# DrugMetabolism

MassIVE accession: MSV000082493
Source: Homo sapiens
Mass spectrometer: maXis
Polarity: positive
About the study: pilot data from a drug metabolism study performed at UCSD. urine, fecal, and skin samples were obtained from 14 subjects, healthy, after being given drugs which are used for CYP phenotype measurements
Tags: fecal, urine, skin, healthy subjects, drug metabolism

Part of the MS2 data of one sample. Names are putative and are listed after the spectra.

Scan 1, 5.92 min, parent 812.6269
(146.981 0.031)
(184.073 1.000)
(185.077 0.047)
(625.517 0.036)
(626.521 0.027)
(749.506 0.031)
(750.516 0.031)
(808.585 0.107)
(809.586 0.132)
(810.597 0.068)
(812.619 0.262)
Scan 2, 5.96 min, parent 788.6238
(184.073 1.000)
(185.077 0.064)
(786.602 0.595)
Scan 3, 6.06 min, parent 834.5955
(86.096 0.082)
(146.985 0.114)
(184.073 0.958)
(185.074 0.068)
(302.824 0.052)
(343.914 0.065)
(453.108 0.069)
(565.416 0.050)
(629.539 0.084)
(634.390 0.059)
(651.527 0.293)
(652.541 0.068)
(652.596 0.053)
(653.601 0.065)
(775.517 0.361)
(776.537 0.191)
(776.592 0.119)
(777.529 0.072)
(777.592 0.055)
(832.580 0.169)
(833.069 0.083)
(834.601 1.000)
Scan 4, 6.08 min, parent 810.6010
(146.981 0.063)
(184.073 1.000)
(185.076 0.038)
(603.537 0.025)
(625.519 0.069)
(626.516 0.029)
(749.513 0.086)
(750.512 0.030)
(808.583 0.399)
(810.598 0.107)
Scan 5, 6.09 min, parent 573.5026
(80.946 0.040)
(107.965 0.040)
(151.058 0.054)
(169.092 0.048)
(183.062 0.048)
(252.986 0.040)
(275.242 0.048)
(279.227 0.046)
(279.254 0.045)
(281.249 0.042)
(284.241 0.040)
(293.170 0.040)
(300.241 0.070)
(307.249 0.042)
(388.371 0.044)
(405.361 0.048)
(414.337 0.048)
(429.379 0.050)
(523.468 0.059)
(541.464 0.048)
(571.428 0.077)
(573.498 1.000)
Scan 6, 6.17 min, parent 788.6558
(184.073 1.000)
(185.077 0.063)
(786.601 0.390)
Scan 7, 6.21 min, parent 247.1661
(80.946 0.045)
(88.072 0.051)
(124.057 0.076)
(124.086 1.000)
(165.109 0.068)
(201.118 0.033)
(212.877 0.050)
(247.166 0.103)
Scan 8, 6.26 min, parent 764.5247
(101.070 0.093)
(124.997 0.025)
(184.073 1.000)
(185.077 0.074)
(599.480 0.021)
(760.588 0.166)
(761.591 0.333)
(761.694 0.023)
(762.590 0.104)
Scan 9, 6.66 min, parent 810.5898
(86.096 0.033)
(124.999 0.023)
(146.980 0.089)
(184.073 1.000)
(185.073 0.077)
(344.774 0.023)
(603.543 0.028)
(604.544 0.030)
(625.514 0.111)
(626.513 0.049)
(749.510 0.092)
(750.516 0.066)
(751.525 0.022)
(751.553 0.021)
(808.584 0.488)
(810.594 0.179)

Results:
1 (812.6269): [M+H]+ of PC 38:3, C46H86NO8P.
2 (788.6238): Likely formula C44H86NO8P ([M+H]+, ion C44H87NO8P+).
3 (834.5955): Ion formula C46H86NNaO8P+; adduct and structure open. Another ion of the same compound would help confirm this.
Peaks: m/z 86.096 C5H12N+; m/z 146.985 C4H4O4P+; m/z 775.517 C43H77NaO8P+ loss of C3H9N; m/z 777.529 C43H79NaO8P+ loss of C3H7N; m/z 834.601 C46H86NNaO8P+ precursor
4 (810.6010): Likely formula C46H84NO8P ([M+H]+, ion C46H85NO8P+). Class: Glycerophospholipids.
5 (573.5026): No annotation.
6 (788.6558): Likely formula C45H90NO7P ([M+H]+, ion C45H91NO7P+). Class: Glycerophospholipids.
7 (247.1661): Ion formula C12H19N6+; adduct and structure open.
Peaks: m/z 124.086 C6H10N3+; m/z 247.166 C12H19N6+ precursor
8 (764.5247): Ion formula C43H75NO8P+; adduct and structure open.
9 (810.5898): Likely formula C46H84NO8P ([M+H]+, ion C46H85NO8P+). Class: Glycerophospholipids.
